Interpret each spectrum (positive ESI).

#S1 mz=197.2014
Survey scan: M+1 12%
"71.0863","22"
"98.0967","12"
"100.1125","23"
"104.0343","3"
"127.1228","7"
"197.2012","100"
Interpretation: Ion formula C12H25N2+; adduct and structure open. Estimated probability 0.99. Elutes at 178 s.
Peaks: m/z 71.0863 C5H11+; m/z 98.0967 C6H12N+ loss of C6H13N; m/z 100.1125 C6H14N+ loss of C6H11N; m/z 127.1228 C7H15N2+ loss of C5H10; m/z 197.2012 C12H25N2+ precursor

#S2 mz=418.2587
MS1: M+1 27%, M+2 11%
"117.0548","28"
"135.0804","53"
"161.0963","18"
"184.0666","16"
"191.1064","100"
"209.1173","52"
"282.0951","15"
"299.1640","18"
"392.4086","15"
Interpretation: Likely formula C24H32O5 ([M+NH4]+, ion C24H36NO5+). Estimated probability 0.96. Elutes at 186 s.
Chance of each structure for C24H32O5 [M+NH4]+: CCCOCC(O)COc1ccc(C(C)(C)c2ccc(OCC3CO3)cc2)cc1 (0.27); CC(C)OCC(O)COc1ccc(C(C)(C)c2ccc(OCC3CO3)cc2)cc1 (in silico) (0.16); something else (0.57)
Peaks: m/z 117.0548 C5H9O3+; m/z 135.0804 C9H11O+; m/z 161.0963 C11H13O+; m/z 191.1064 C12H15O2+; m/z 209.1173 C12H17O3+; m/z 299.1640 C19H23O3+

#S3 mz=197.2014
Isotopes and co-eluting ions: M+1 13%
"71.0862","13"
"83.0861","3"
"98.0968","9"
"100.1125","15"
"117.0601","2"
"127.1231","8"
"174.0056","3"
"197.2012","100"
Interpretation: Ion formula C12H25N2+; adduct and structure open. Estimated probability 0.99. Elutes at 187 s.
Peaks: m/z 71.0862 C5H11+; m/z 83.0861 C6H11+; m/z 98.0968 C6H12N+ loss of C6H13N; m/z 100.1125 C6H14N+ loss of C6H11N; m/z 127.1231 C7H15N2+ loss of C5H10; m/z 197.2012 C12H25N2+ precursor

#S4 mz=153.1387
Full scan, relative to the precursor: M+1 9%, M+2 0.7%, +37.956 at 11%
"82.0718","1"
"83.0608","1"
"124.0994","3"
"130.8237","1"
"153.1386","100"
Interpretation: Ion formula C9H17N2+; adduct and structure open. Estimated probability 0.97. Elutes at 173 s.
Peaks: m/z 83.0608 C4H7N2+ loss of C5H10; m/z 153.1386 C9H17N2+ precursor

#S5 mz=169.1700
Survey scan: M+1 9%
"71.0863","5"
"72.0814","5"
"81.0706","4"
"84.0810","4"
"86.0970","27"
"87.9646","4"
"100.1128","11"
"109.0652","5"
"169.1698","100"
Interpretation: Ion formula C10H21N2+; adduct and structure open. Estimated probability 0.99. Elutes at 207 s.
Peaks: m/z 71.0863 C5H11+ loss of C5H10N2; m/z 72.0814 C4H10N+ loss of C6H11N; m/z 81.0706 C6H9+ loss of C4H12N2; m/z 84.0810 C5H10N+ loss of C5H11N; m/z 86.0970 C5H12N+ loss of C5H9N; m/z 100.1128 C6H14N+ loss of C4H7N; m/z 169.1698 C10H21N2+ precursor

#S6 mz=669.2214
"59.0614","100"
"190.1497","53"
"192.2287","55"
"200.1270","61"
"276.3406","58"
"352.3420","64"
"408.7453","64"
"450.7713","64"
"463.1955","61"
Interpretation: Unknown. Elutes at 188 s.

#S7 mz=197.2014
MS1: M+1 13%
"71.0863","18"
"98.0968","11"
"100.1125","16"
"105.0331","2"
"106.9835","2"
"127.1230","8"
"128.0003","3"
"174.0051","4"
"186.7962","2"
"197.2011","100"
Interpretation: Ion formula C12H25N2+; adduct and structure open. Estimated probability 0.99. Elutes at 196 s.
Peaks: m/z 71.0863 C5H11+; m/z 98.0968 C6H12N+ loss of C6H13N; m/z 100.1125 C6H14N+ loss of C6H11N; m/z 127.1230 C7H15N2+ loss of C5H10; m/z 197.2011 C12H25N2+ precursor

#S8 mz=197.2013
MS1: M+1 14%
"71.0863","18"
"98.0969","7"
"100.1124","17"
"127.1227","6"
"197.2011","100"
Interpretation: Ion formula C12H25N2+; adduct and structure open. Estimated probability 0.99. Elutes at 169 s.
Peaks: m/z 71.0863 C5H11+; m/z 98.0969 C6H12N+ loss of C6H13N; m/z 100.1124 C6H14N+ loss of C6H11N; m/z 127.1227 C7H15N2+ loss of C5H10; m/z 197.2011 C12H25N2+ precursor

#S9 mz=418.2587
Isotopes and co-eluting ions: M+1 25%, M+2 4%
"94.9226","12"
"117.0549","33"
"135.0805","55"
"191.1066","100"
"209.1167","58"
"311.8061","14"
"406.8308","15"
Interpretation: Likely formula C24H32O5 ([M+NH4]+, ion C24H36NO5+). Likely class: Benzene and substituted derivatives. Estimated probability 0.97. Elutes at 195 s.
Chance of each structure for C24H32O5 [M+NH4]+: CCCOCC(O)COc1ccc(C(C)(C)c2ccc(OCC3CO3)cc2)cc1 (0.27); CC(C)OCC(O)COc1ccc(C(C)(C)c2ccc(OCC3CO3)cc2)cc1 (in silico) (0.16); something else (0.57)
Peaks: m/z 117.0549 C5H9O3+; m/z 135.0805 C9H11O+; m/z 191.1066 C12H15O2+; m/z 209.1167 C12H17O3+

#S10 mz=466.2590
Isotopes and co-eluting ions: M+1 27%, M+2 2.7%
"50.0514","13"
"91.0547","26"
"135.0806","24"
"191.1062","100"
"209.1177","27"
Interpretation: Likely formula C28H32O5 ([M+NH4]+, ion C28H36NO5+). Likely class: Benzene and substituted derivatives. Estimated probability 0.93. Elutes at 203 s.
Chance of each structure for C28H32O5 [M+NH4]+: CC(C)(c1ccc(OCC(O)COCc2ccccc2)cc1)c1ccc(OCC2CO2)cc1 (in silico) (0.19); something else (0.81)
Peaks: m/z 91.0547 C7H7+; m/z 135.0806 C9H11O+; m/z 191.1062 C12H15O2+; m/z 209.1177 C12H17O3+

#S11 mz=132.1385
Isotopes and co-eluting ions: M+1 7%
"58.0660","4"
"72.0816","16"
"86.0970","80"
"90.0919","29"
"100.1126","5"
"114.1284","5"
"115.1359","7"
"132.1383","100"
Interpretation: Ion formula C7H18NO+; adduct and structure open. Likely class: Organonitrogen compounds. Estimated probability 1.00. Elutes at 191 s.
Peaks: m/z 58.0660 C3H8N+ loss of C4H10O; m/z 72.0816 C4H10N+ loss of C3H8O; m/z 86.0970 C5H12N+ loss of C2H6O; m/z 90.0919 C4H12NO+ loss of C3H6; m/z 100.1126 C6H14N+ loss of CH4O; m/z 114.1284 C7H16N+ loss of H2O; m/z 132.1383 C7H18NO+ precursor

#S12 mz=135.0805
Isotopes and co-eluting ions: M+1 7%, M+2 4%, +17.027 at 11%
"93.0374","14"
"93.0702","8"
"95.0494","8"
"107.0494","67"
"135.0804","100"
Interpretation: Ion formula C9H11O+; adduct and structure open. Estimated probability 1.00. Elutes at 204 s.
Chance of each structure for C9H10O [M+H]+: Chavicol, C=CCc1ccc(O)cc1 (0.24); 2-allylphenol, C=CCc1ccccc1O (0.03); something else (0.73)
Peaks: m/z 93.0702 C7H9+ loss of C2H2O; m/z 95.0494 C6H7O+ loss of C3H4; m/z 107.0494 C7H7O+ loss of C2H4; m/z 135.0804 C9H11O+ precursor

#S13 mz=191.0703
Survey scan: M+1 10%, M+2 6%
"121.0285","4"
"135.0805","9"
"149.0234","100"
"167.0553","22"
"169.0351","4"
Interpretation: Ion formula C11H11O3+; adduct and structure open. Estimated probability 0.99. Elutes at 170 s.
Chance of each structure for C11H12O4 [M+H-H2O]+: 2-propoxycarbonylbenzoic acid, CCCOC(=O)c1ccccc1C(=O)O (0.40); something else (0.60)
Peaks: m/z 135.0805 C9H11O+ loss of C2O2; m/z 149.0234 C8H5O3+ loss of C3H6

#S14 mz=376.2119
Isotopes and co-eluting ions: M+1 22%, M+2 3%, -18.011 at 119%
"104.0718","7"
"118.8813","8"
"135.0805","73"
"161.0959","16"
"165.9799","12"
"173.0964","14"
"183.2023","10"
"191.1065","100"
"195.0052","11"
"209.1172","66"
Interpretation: Ion formula C21H30NO5+; adduct and structure open. Estimated probability 1.00. Elutes at 189 s.
Peaks: m/z 135.0805 C9H11O+; m/z 161.0959 C11H13O+; m/z 173.0964 C12H13O+; m/z 191.1065 C12H15O2+; m/z 209.1172 C12H17O3+

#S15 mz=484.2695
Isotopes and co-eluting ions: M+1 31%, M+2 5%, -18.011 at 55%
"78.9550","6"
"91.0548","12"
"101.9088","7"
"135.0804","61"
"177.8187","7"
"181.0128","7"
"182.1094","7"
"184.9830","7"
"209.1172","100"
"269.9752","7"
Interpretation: Likely formula C28H34O6 ([M+NH4]+, ion C28H38NO6+). Likely class: Benzene and substituted derivatives. Estimated probability 0.97. Elutes at 205 s.
Chance of each structure for C28H34O6 [M+NH4]+: CC(C)(c1ccc(OCC(O)CO)cc1)c1ccc(OCC(O)COCc2ccccc2)cc1 (in silico) (0.22); something else (0.78)
Peaks: m/z 91.0548 C7H7+; m/z 135.0804 C9H11O+; m/z 181.0128 C8H5O5+; m/z 209.1172 C12H17O3+

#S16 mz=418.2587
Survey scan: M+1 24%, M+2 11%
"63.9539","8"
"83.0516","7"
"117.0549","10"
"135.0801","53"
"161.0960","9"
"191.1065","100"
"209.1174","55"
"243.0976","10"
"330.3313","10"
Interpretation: Likely formula C24H32O5 ([M+NH4]+, ion C24H36NO5+). Estimated probability 0.98. Elutes at 204 s.
Chance of each structure for C24H32O5 [M+NH4]+: CCCOCC(O)COc1ccc(C(C)(C)c2ccc(OCC3CO3)cc2)cc1 (0.27); CC(C)OCC(O)COc1ccc(C(C)(C)c2ccc(OCC3CO3)cc2)cc1 (in silico) (0.16); something else (0.57)
Peaks: m/z 117.0549 C5H9O3+; m/z 135.0801 C9H11O+; m/z 161.0960 C11H13O+; m/z 191.1065 C12H15O2+; m/z 209.1174 C12H17O3+

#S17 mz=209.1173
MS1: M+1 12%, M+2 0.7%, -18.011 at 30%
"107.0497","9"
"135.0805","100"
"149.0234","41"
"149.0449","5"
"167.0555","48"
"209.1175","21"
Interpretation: Ion formula C12H17O3+; adduct and structure open. May be an in-source fragment. Estimated probability 0.99. Elutes at 199 s.
Peaks: m/z 107.0497 C7H7O+; m/z 135.0805 C9H11O+ loss of C3H6O2; m/z 209.1175 C12H17O3+ precursor

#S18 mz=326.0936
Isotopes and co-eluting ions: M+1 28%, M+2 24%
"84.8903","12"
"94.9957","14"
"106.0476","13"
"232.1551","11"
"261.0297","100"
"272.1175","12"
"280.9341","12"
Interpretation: Not annotated. Elutes at 190 s.

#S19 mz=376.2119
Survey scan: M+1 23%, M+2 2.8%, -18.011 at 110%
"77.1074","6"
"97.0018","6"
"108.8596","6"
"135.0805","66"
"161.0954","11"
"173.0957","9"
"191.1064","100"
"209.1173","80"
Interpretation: Bisphenol A (2,3-dihydroxypropyl) glycidyl ether, C21H26O5, [M+NH4]+, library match (level 2). SMILES O(CC1CO1)c1ccc(C(C)(C)c2ccc(OCC(O)CO)cc2)cc1. Elutes at 198 s.
Peaks: m/z 135.0805 C9H11O+; m/z 173.0957 C12H13O+; m/z 191.1064 C12H15O2+; m/z 209.1173 C12H17O3+

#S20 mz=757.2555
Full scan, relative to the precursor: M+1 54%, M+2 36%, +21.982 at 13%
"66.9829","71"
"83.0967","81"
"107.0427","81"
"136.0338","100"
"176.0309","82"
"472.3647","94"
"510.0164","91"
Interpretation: No confident match or formula. Elutes at 173 s.

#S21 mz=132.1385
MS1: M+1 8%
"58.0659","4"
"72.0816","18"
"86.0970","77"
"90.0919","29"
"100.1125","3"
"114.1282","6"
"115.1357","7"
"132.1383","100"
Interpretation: Ion formula C7H18NO+; adduct and structure open. Estimated probability 1.00. Elutes at 200 s.
Peaks: m/z 58.0659 C3H8N+ loss of C4H10O; m/z 72.0816 C4H10N+ loss of C3H8O; m/z 86.0970 C5H12N+ loss of C2H6O; m/z 90.0919 C4H12NO+ loss of C3H6; m/z 100.1125 C6H14N+ loss of CH4O; m/z 114.1282 C7H16N+ loss of H2O; m/z 132.1383 C7H18NO+ precursor

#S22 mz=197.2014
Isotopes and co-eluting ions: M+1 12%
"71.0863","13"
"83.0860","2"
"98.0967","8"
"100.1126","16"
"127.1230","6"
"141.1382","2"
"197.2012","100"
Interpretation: Ion formula C12H25N2+; adduct and structure open. Estimated probability 0.99. Elutes at 205 s.
Peaks: m/z 71.0863 C5H11+; m/z 83.0860 C6H11+; m/z 98.0967 C6H12N+ loss of C6H13N; m/z 100.1126 C6H14N+ loss of C6H11N; m/z 127.1230 C7H15N2+ loss of C5H10; m/z 141.1382 C8H17N2+ loss of C4H8; m/z 197.2012 C12H25N2+ precursor

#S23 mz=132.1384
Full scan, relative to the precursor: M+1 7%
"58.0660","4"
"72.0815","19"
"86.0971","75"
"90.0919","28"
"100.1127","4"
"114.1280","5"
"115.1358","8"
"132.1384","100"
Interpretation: Ion formula C7H18NO+; adduct and structure open. Estimated probability 1.00. Elutes at 173 s.
Peaks: m/z 58.0660 C3H8N+ loss of C4H10O; m/z 72.0815 C4H10N+ loss of C3H8O; m/z 86.0971 C5H12N+ loss of C2H6O; m/z 90.0919 C4H12NO+ loss of C3H6; m/z 100.1127 C6H14N+ loss of CH4O; m/z 114.1280 C7H16N+ loss of H2O; m/z 132.1384 C7H18NO+ precursor

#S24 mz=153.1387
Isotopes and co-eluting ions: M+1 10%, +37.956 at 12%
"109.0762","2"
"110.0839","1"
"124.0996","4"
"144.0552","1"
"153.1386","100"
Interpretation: Ion formula C9H17N2+; adduct and structure open. Estimated probability 0.98. Elutes at 191 s.
Peaks: m/z 109.0762 C6H9N2+ loss of C3H8; m/z 153.1386 C9H17N2+ precursor

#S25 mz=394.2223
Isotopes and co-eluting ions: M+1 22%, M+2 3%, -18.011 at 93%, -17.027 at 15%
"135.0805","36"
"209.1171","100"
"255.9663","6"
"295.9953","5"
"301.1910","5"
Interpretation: C21H28O6, seen as [M+NH4]+; assigned to Bisphenol A bis(2,3-dihydroxypropyl) ether, CC(C)(c1ccc(OCC(O)CO)cc1)c1ccc(OCC(O)CO)cc1. Likely class: Benzene and substituted derivatives. Estimated probability 0.90. Elutes at 182 s.
Chance of each structure for C21H28O6 [M+NH4]+: Bisphenol A bis(2,3-dihydroxypropyl) ether, CC(C)(c1ccc(OCC(O)CO)cc1)c1ccc(OCC(O)CO)cc1 (0.90); something else (0.10)
Peaks: m/z 135.0805 C9H11O+; m/z 209.1171 C12H17O3+

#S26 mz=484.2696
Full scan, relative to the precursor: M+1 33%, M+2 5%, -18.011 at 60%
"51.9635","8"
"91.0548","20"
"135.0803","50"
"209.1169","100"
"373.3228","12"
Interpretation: Likely formula C28H34O6 ([M+NH4]+, ion C28H38NO6+). Estimated probability 0.98. Elutes at 196 s.
Chance of each structure for C28H34O6 [M+NH4]+: CC(C)(c1ccc(OCC(O)CO)cc1)c1ccc(OCC(O)COCc2ccccc2)cc1 (in silico) (0.22); something else (0.78)
Peaks: m/z 91.0548 C7H7+; m/z 135.0803 C9H11O+; m/z 209.1169 C12H17O3+

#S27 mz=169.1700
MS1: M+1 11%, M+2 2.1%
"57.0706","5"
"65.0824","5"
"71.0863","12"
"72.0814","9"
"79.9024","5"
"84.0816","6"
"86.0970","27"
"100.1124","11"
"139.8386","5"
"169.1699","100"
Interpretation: Ion formula C10H21N2+; adduct and structure open. Estimated probability 0.99. Elutes at 196 s.
Peaks: m/z 57.0706 C4H9+; m/z 71.0863 C5H11+ loss of C5H10N2; m/z 72.0814 C4H10N+ loss of C6H11N; m/z 84.0816 C5H10N+ loss of C5H11N; m/z 86.0970 C5H12N+ loss of C5H9N; m/z 100.1124 C6H14N+ loss of C4H7N; m/z 169.1699 C10H21N2+ precursor

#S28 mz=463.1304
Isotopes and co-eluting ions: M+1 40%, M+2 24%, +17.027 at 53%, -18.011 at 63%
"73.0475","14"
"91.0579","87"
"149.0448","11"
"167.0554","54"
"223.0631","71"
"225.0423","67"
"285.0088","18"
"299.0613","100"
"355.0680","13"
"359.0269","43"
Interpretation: Ion formula probably C23H22F3N2O3S+. Estimated probability 0.90. Elutes at 183 s.
Peaks: m/z 91.0579 C4H11S+; m/z 285.0088 C12H6F3NO2S+•

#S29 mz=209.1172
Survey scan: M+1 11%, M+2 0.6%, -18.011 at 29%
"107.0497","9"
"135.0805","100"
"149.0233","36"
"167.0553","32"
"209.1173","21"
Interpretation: Ion formula C12H17O3+; adduct and structure open. May be an in-source fragment. Estimated probability 0.99. Elutes at 208 s.
Peaks: m/z 107.0497 C7H7O+; m/z 135.0805 C9H11O+ loss of C3H6O2; m/z 209.1173 C12H17O3+ precursor

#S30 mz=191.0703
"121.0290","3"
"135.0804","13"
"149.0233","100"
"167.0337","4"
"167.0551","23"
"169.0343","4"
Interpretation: Ion formula C11H11O3+; adduct and structure open. Estimated probability 0.99. Elutes at 179 s.
Chance of each structure for C11H12O4 [M+H-H2O]+: 2-propoxycarbonylbenzoic acid, CCCOC(=O)c1ccccc1C(=O)O (0.40); something else (0.60)
Peaks: m/z 135.0804 C9H11O+ loss of C2O2; m/z 149.0233 C8H5O3+ loss of C3H6

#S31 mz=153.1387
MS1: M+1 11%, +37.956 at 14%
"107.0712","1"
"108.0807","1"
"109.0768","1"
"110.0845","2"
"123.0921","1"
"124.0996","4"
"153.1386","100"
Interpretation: Ion formula C9H17N2+; adduct and structure open. Estimated probability 1.00. Elutes at 200 s.
Peaks: m/z 108.0807 C7H10N+ loss of C2H7N; m/z 109.0768 C6H9N2+ loss of C3H8; m/z 123.0921 C7H11N2+ loss of C2H6; m/z 153.1386 C9H17N2+ precursor

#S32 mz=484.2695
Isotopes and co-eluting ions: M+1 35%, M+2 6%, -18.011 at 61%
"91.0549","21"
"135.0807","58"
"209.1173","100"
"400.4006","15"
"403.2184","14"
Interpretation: Likely formula C28H34O6 ([M+NH4]+, ion C28H38NO6+). Likely class: Benzene and substituted derivatives. Estimated probability 0.98. Elutes at 187 s.
Chance of each structure for C28H34O6 [M+NH4]+: CC(C)(c1ccc(OCC(O)CO)cc1)c1ccc(OCC(O)COCc2ccccc2)cc1 (in silico) (0.22); something else (0.78)
Peaks: m/z 91.0549 C7H7+; m/z 135.0807 C9H11O+; m/z 209.1173 C12H17O3+

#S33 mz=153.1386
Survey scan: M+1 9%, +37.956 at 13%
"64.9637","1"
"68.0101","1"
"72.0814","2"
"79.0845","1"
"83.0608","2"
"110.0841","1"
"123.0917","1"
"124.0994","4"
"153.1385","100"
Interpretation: Ion formula C9H17N2+; adduct and structure open. Estimated probability 1.00. Elutes at 182 s.
Peaks: m/z 72.0814 C4H10N+ loss of C5H7N; m/z 83.0608 C4H7N2+ loss of C5H10; m/z 123.0917 C7H11N2+ loss of C2H6; m/z 153.1385 C9H17N2+ precursor

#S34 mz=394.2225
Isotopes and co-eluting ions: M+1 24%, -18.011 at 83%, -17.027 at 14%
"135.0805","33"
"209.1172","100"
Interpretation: C21H28O6, seen as [M+NH4]+; assigned to Bisphenol A bis(2,3-dihydroxypropyl) ether, CC(C)(c1ccc(OCC(O)CO)cc1)c1ccc(OCC(O)CO)cc1. Estimated probability 0.90. Elutes at 200 s.
Chance of each structure for C21H28O6 [M+NH4]+: Bisphenol A bis(2,3-dihydroxypropyl) ether, CC(C)(c1ccc(OCC(O)CO)cc1)c1ccc(OCC(O)CO)cc1 (0.90); something else (0.10)
Peaks: m/z 135.0805 C9H11O+; m/z 209.1172 C12H17O3+

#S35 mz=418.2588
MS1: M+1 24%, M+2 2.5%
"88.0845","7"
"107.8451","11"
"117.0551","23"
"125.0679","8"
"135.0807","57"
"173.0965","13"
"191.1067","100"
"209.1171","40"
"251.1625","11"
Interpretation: Likely formula C24H32O5 ([M+NH4]+, ion C24H36NO5+). Estimated probability 0.99. Elutes at 213 s.
Chance of each structure for C24H32O5 [M+NH4]+: CCCOCC(O)COc1ccc(C(C)(C)c2ccc(OCC3CO3)cc2)cc1 (0.27); CC(C)OCC(O)COc1ccc(C(C)(C)c2ccc(OCC3CO3)cc2)cc1 (in silico) (0.16); something else (0.57)
Peaks: m/z 117.0551 C5H9O3+; m/z 135.0807 C9H11O+; m/z 173.0965 C12H13O+; m/z 191.1067 C12H15O2+; m/z 209.1171 C12H17O3+

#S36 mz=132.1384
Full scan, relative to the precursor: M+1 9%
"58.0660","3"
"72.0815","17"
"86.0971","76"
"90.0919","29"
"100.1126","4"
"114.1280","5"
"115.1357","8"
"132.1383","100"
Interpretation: Ion formula C7H18NO+; adduct and structure open. Estimated probability 1.00. Elutes at 182 s.
Peaks: m/z 58.0660 C3H8N+ loss of C4H10O; m/z 72.0815 C4H10N+ loss of C3H8O; m/z 86.0971 C5H12N+ loss of C2H6O; m/z 90.0919 C4H12NO+ loss of C3H6; m/z 100.1126 C6H14N+ loss of CH4O; m/z 114.1280 C7H16N+ loss of H2O; m/z 132.1383 C7H18NO+ precursor

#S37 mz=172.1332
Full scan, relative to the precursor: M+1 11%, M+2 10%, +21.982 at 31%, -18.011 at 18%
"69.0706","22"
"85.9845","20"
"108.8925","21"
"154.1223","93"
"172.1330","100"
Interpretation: Ion formula C9H18NO2+; adduct and structure open. Estimated probability 0.98. Elutes at 186 s.
Chance of each structure for C9H17NO2 [M+H]+: 1-[(2R)-2-hydroxypropyl]-3,5-dimethylpyrrolidin-2-one, CC(O)CN1C(=O)C(C)CC1C (0.08); 2-tert-butylpyrrolidine-1-carboxylic acid, CC(C)(C)C1CCCN1C(=O)O (0.03); something else (0.89)
Peaks: m/z 69.0706 C5H9+; m/z 154.1223 C9H16NO+ loss of H2O; m/z 172.1330 C9H18NO2+ precursor

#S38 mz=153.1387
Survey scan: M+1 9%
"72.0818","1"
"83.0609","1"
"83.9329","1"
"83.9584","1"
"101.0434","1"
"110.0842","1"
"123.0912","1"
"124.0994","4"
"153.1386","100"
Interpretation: Ion formula C9H17N2+; adduct and structure open. Estimated probability 1.00. Elutes at 209 s.
Peaks: m/z 72.0818 C4H10N+ loss of C5H7N; m/z 83.0609 C4H7N2+ loss of C5H10; m/z 123.0912 C7H11N2+ loss of C2H6; m/z 153.1386 C9H17N2+ precursor

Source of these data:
Organism or sample type: Homo sapiens
Acquired on: Thermo Scientific Q Exactive Orbitrap
Clinical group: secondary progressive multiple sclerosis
Time: 6 months after transplantation
Treatment: intracerebroventricular transplantation of allogeneic neural stem cells
Material: cerebrospinal fluid
Method: lipidomics positive mode
Sample metadata: time group: FU6
Project: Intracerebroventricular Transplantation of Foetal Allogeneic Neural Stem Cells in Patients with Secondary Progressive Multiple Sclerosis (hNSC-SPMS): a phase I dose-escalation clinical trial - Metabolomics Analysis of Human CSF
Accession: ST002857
